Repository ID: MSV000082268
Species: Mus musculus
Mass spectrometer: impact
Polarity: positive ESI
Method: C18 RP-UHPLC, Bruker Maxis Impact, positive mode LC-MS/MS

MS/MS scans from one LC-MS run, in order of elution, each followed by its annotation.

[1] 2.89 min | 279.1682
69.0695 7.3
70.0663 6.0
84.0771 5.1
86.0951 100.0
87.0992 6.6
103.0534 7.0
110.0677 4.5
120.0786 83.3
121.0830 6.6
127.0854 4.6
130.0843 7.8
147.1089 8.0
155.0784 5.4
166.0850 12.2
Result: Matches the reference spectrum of H-Leu-Phe-OH. Formula C15H22N2O3, ion [M+H]+, structure CC(C)CC(N)C(=O)NC(Cc1ccccc1)C(=O)O. Regioisomers cannot be ruled out by MS2. (Organic acids and derivatives / Carboxylic acids and derivatives).
Peak assignments: 69.0695 C5H9+ | 86.0951 C5H12N+ | 130.0843 C6H12NO2+ | 166.0850 C9H12NO2+

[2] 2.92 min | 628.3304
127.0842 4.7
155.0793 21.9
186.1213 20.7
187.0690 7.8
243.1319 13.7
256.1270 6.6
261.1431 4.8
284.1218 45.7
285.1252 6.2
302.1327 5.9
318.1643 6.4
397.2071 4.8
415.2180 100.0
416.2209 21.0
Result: Likely formula C27H45N7O10 ([M+H]+, ion C27H46N7O10+). Estimated probability 0.99.
Candidates for C27H45N7O10 [M+H]+, with the chance of each: CCC(C)C(NC(=O)C(CCC(=O)O)NC(=O)CNC(=O)C1CCCN1C(=O)C(NC(=O)C(N)CC(N)=O)C(C)C)C(=O)O (in silico), p=8% | CC(C)CC(NC(=O)C(CCC(=O)O)NC(=O)CNC(=O)C1CCCN1C(=O)C(NC(=O)C(N)CC(N)=O)C(C)C)C(=O)O (in silico), p=3% | none of these, p=89%
Peak assignments: 127.0842 C6H11N2O+ | 155.0793 C7H11N2O2+ | 186.1213 C8H16N3O2+ | 397.2071 C18H29N4O6+

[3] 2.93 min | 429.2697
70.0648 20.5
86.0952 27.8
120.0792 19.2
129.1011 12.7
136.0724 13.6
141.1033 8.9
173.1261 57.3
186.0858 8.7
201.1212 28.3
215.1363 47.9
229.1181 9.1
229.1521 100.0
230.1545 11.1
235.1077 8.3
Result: Likely formula C20H36N4O6 ([M+H]+, ion C20H37N4O6+). Estimated probability 0.96.
Peak assignments: 70.0648 C4H8N+ | 86.0952 C5H12N+ | 129.1011 C6H13N2O+ | 173.1261 C8H17N2O2+ | 186.0858 C7H12N3O3+ | 201.1212 C9H17N2O3+ | 215.1363 C10H19N2O3+ | 229.1521 C11H21N2O3+

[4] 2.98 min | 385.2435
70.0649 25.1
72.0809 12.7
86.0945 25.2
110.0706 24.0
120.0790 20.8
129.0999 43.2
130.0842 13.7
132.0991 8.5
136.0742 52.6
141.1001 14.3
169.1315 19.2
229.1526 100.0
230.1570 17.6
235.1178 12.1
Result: Likely formula C18H32N4O5 ([M+H]+, ion C18H33N4O5+). Estimated probability 0.93.
Candidates for C18H32N4O5 [M+H]+, with the chance of each: CCC(C)C(NC(=O)C1CCCN1C(=O)C(NC(=O)CN)C(C)C)C(=O)O (in silico), p=12% | CC(C)CC(NC(=O)C1CCCN1C(=O)C(NC(=O)CN)C(C)C)C(=O)O (in silico), p=5% | none of these, p=83%
Peak assignments: 70.0649 C4H8N+ | 72.0809 C4H10N+ | 86.0945 C5H12N+ | 110.0706 C5H8N3+ | 129.0999 C6H13N2O+ | 130.0842 C6H12NO2+ | 136.0742 C8H10NO+ | 141.1001 C7H13N2O+ | 169.1315 C9H17N2O+ | 229.1526 C11H21N2O3+

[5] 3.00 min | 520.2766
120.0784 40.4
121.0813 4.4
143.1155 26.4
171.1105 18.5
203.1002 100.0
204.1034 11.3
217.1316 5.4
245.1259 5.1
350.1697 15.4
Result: Likely formula C25H37N5O7 ([M+H]+, ion C25H38N5O7+). Class: Polypeptides. Estimated probability 1.00.
Peak assignments: 143.1155 C7H15N2O+ | 171.1105 C8H15N2O2+ | 203.1002 C8H15N2O4+ | 217.1316 C13H17N2O+ | 245.1259 C14H17N2O2+

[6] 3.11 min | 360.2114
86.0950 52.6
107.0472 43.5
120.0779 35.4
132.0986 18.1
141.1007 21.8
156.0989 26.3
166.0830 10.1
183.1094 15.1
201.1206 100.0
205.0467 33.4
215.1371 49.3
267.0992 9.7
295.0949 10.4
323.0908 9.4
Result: Likely formula C16H29N3O6 ([M+H]+, ion C16H30N3O6+). Estimated probability 0.92.
Peak assignments: 86.0950 C5H12N+ | 107.0472 C7H7O+ | 141.1007 C7H13N2O+ | 156.0989 C8H14NO2+ | 166.0830 C9H12NO2+ | 183.1094 C9H15N2O2+ | 201.1206 C9H17N2O3+ | 215.1371 C10H19N2O3+

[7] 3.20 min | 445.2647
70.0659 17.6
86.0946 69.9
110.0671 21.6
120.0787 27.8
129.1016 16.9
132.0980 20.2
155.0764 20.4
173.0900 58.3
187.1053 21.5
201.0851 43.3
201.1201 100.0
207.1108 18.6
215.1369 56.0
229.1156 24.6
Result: Likely formula C20H36N4O7 ([M+H]+, ion C20H37N4O7+). Estimated probability 0.96.
Peak assignments: 86.0946 C5H12N+ | 129.1016 C6H13N2O+ | 173.0900 C7H13N2O3+ | 187.1053 C8H15N2O3+ | 201.0851 C8H13N2O4+ | 201.1201 C9H17N2O3+ | 207.1108 C11H15N2O2+ | 215.1369 C10H19N2O3+ | 229.1156 C10H17N2O4+

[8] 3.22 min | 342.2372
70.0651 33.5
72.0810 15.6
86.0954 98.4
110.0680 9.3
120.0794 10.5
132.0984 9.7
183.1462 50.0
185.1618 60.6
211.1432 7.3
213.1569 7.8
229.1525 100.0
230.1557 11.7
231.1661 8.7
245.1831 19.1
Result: C17H31N3O4, [M+H]+: diprotin A or an isomer (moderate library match). C(=O)(O)C(NC(=O)C1CCCN1C(=O)C(N)C(C)CC)C(C)CC. (Organic acids and derivatives / Carboxylic acids and derivatives).
Peak assignments: 70.0651 C4H8N+ | 72.0810 C4H10N+ | 86.0954 C5H12N+ | 183.1462 C10H19N2O+ | 211.1432 C11H19N2O2+ | 229.1525 C11H21N2O3+

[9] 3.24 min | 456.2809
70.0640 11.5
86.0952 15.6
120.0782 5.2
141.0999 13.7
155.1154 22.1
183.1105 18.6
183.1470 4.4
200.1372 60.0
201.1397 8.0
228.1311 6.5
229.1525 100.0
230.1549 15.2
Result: Ion formula C21H38N5O6+; adduct and structure open. Estimated probability 0.90.
Peak assignments: 70.0640 C4H8N+ | 86.0952 C5H12N+ | 141.0999 C7H13N2O+ | 155.1154 C8H15N2O+ | 183.1105 C9H15N2O2+ | 183.1470 C10H19N2O+ | 200.1372 C9H18N3O2+ | 228.1311 C10H18N3O3+ | 229.1525 C11H21N2O3+

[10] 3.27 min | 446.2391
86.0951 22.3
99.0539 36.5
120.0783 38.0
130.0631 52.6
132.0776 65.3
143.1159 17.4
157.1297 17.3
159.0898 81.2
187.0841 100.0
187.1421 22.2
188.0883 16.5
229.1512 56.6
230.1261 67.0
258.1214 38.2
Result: Likely formula C22H31N5O5 ([M+H]+, ion C22H32N5O5+). Class: Polypeptides. Estimated probability 0.98.
Candidates for C22H31N5O5 [M+H]+, with the chance of each: CC(N)C(=O)NC(Cc1c[nH]c2ccccc12)C(=O)NC(C)C(=O)NC(C(=O)O)C(C)C (in silico), p=21% | none of these, p=79%
Peak assignments: 86.0951 C5H12N+ | 99.0539 C4H7N2O+ | 130.0631 C9H8N+ | 143.1159 C7H15N2O+ | 159.0898 C10H11N2+ | 187.0841 C11H11N2O+ | 187.1421 C9H19N2O2+ | 229.1512 C11H21N2O3+ | 230.1261 C13H16N3O+ | 258.1214 C14H16N3O2+

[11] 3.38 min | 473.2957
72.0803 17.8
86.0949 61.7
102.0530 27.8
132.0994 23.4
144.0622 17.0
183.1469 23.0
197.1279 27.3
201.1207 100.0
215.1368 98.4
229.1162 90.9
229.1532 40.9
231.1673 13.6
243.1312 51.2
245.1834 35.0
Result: Likely formula C22H40N4O7 ([M+H]+, ion C22H41N4O7+). Estimated probability 0.95.
Peak assignments: 72.0803 C4H10N+ | 86.0949 C5H12N+ | 102.0530 C4H8NO2+ | 183.1469 C10H19N2O+ | 197.1279 C10H17N2O2+ | 201.1207 C9H17N2O3+ | 215.1368 C10H19N2O3+ | 229.1162 C10H17N2O4+ | 229.1532 C11H21N2O3+ | 231.1673 C11H23N2O3+ | 243.1312 C11H19N2O4+ | 245.1834 C12H25N2O3+

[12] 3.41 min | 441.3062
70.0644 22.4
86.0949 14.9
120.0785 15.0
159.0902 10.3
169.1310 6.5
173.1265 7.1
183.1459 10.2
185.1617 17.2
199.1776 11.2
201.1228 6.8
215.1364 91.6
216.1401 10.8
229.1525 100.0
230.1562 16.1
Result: Likely formula C22H40N4O5 ([M+H]+, ion C22H41N4O5+). Estimated probability 0.97.
Peak assignments: 70.0644 C4H8N+ | 86.0949 C5H12N+ | 159.0902 C10H11N2+ | 169.1310 C9H17N2O+ | 173.1265 C8H17N2O2+ | 183.1459 C10H19N2O+ | 185.1617 C10H21N2O+ | 199.1776 C11H23N2O+ | 201.1228 C9H17N2O3+ | 215.1364 C10H19N2O3+ | 229.1525 C11H21N2O3+

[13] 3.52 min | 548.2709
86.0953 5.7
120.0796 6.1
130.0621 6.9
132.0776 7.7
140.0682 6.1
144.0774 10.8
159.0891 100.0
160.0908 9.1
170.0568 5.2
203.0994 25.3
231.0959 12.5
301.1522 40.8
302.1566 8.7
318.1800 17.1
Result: Likely formula C26H37N5O8 ([M+H]+, ion C26H38N5O8+). Class: Polypeptides. Estimated probability 0.98.
Peak assignments: 86.0953 C5H12N+ | 140.0682 C7H10NO2+ | 159.0891 C10H11N2+ | 203.0994 C8H15N2O4+ | 231.0959 C9H15N2O5+ | 301.1522 C17H21N2O3+

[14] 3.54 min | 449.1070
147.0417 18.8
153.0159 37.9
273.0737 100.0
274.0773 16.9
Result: Ion formula C21H21O11+; adduct and structure open. Class: Flavonoids. Estimated probability 0.98.
Peak assignments: 147.0417 C9H7O2+ | 153.0159 C7H5O4+ | 273.0737 C15H13O5+

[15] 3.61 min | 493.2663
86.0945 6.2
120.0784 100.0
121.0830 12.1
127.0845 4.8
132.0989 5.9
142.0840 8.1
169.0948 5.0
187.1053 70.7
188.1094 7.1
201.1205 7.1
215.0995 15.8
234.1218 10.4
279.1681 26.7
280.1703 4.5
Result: Likely formula C24H36N4O7 ([M+H]+, ion C24H37N4O7+). Class: Polypeptides. Estimated probability 0.98.
Candidates for C24H36N4O7 [M+H]+, with the chance of each: CC(C)CC(NC(=O)C(Cc1ccccc1)NC(=O)C(NC(=O)C(N)CC(=O)O)C(C)C)C(=O)O (in silico), p=7% | CCC(C)C(NC(=O)C(Cc1ccccc1)NC(=O)C(NC(=O)C(N)CC(=O)O)C(C)C)C(=O)O (in silico), p=3% | none of these, p=90%
Peak assignments: 86.0945 C5H12N+ | 127.0845 C6H11N2O+ | 142.0840 C7H12NO2+ | 169.0948 C8H13N2O2+ | 187.1053 C8H15N2O3+ | 201.1205 C9H17N2O3+ | 215.0995 C9H15N2O4+ | 234.1218 C12H16N3O2+ | 279.1681 C15H23N2O3+

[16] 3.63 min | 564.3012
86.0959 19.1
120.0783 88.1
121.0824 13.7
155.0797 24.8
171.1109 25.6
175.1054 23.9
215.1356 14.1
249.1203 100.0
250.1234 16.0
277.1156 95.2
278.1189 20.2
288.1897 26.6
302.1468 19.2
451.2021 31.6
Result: Likely formula C27H41N5O8 ([M+H]+, ion C27H42N5O8+). Class: Polypeptides. Estimated probability 0.94.
Candidates for C27H41N5O8 [M+H]+, with the chance of each: CC(C)CC(NC(=O)C(CCC(=O)O)NC(=O)C(N)Cc1ccccc1)C(=O)NCC(=O)NC(C(=O)O)C(C)C (in silico), p=12% | none of these, p=88%
Peak assignments: 86.0959 C5H12N+ | 155.0797 C7H11N2O2+ | 171.1109 C8H15N2O2+ | 175.1054 C7H15N2O3+ | 215.1356 C10H19N2O3+ | 249.1203 C13H17N2O3+ | 277.1156 C14H17N2O4+ | 288.1897 C13H26N3O4+ | 302.1468 C16H20N3O3+ | 451.2021 C22H31N2O8+

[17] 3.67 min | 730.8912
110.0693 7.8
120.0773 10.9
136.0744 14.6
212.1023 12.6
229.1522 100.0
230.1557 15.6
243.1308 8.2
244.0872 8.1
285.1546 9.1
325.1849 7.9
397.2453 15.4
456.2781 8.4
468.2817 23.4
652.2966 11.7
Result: Unknown.

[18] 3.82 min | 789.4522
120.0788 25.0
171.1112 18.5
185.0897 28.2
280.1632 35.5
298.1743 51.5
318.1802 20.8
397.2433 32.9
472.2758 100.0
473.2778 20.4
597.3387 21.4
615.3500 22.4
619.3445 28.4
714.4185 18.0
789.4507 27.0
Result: Likely formula C38H60N8O10 ([M+H]+, ion C38H61N8O10+). Class: Polypeptides. Estimated probability 0.96.
Peak assignments: 171.1112 C8H15N2O2+ | 185.0897 C8H13N2O3+ | 280.1632 C14H22N3O3+ | 789.4507 precursor

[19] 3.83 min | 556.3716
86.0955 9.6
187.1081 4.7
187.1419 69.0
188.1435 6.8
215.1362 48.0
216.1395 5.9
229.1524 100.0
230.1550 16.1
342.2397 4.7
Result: Likely formula C27H49N5O7 ([M+H]+, ion C27H50N5O7+). Class: Polypeptides. Estimated probability 0.99.
Peak assignments: 86.0955 C5H12N+ | 187.1419 C9H19N2O2+ | 215.1362 C10H19N2O3+ | 229.1524 C11H21N2O3+

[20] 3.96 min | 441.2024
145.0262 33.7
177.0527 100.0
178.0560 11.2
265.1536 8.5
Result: C24H28N2O6, [M+H]+: Diferuloyl putrescine or an isomer (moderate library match). COc1cc(C=CC(=O)NCCCCNC(=O)C=Cc2ccc(O)c(OC)c2)ccc1O. Belongs to Benzenoids > Phenols.
Peak assignments: 145.0262 C9H5O2+ | 177.0527 C10H9O3+
